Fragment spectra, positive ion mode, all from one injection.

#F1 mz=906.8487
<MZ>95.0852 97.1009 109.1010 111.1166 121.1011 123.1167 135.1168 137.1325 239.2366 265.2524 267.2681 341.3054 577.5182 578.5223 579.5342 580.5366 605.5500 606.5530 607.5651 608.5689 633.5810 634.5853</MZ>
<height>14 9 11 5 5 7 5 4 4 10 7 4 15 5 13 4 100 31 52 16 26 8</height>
<annotation>"C7H11+" "C7H13+" "C8H13+" "C8H15+" "C9H13+" "C9H15+" "C10H15+" "" "" "C18H33O+" "C18H35O+" "" "C37H69O4+" "" "C37H71O4+" "" "C39H73O4+" "" "C39H75O4+" "" "C41H77O4+" ""</annotation>
Annotation?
Lipid: TG 54:1 (C57H108O6, [M+NH4]+). tR 4370 s.

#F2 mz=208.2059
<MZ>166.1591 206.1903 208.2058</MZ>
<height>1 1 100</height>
<annotation>"C11H20N+" "" "C14H26N+ precursor"</annotation>
What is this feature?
Composition C14H26N+; not identified further. tR 4679 s.

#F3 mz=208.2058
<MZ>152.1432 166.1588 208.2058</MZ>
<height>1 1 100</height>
<annotation>"C10H18N+" "C11H20N+" "C14H26N+ precursor"</annotation>
Best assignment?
Composition C14H26N+; not identified further. tR 4930 s.

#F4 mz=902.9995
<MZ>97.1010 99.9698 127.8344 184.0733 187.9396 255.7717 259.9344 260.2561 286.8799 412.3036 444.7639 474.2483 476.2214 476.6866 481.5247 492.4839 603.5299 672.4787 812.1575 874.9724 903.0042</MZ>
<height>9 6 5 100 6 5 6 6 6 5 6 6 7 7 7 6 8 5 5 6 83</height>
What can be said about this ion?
No annotation. tR 4485 s.

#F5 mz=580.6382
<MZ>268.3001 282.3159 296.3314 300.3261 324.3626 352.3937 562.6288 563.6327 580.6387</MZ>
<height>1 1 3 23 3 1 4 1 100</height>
<annotation>"C18H38N+" "" "C20H42N+" "C19H42NO+" "C22H46N+" "C24H50N+" "C39H80N+" "" "C39H82NO+ precursor"</annotation>
Identity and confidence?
C39H82NO+; most likely C39H81NO as [M+H]+. No structure assigned. Likely class: Organonitrogen compounds. tR 4400 s.

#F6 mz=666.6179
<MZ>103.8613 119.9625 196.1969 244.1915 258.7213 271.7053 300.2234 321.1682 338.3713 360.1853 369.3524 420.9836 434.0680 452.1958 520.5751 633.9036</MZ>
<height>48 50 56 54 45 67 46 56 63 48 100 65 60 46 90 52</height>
<annotation>"" "" "" "" "" "" "" "" "" "" "C27H45+" "" "" "" "" ""</annotation>
Which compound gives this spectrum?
CE 18:2, C45H76O2, [M+NH4]+; cholesteryl ester by its class-specific fragments. The chain is known only by its carbons and double bonds. tR 4368 s.

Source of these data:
Species: Homo sapiens
Instrument: LTQ Orbitrap Velos
Study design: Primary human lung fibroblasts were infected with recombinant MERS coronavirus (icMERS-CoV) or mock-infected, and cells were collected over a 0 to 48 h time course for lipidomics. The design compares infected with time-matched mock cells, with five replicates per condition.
Sample metadata: method: lipidomics LC-MS/MS, positive mode, HSS T3, LTQ Orbitrap Velos; treatment: mock infection (no virus); material: primary lung fibroblasts; time: 0 h
Dataset: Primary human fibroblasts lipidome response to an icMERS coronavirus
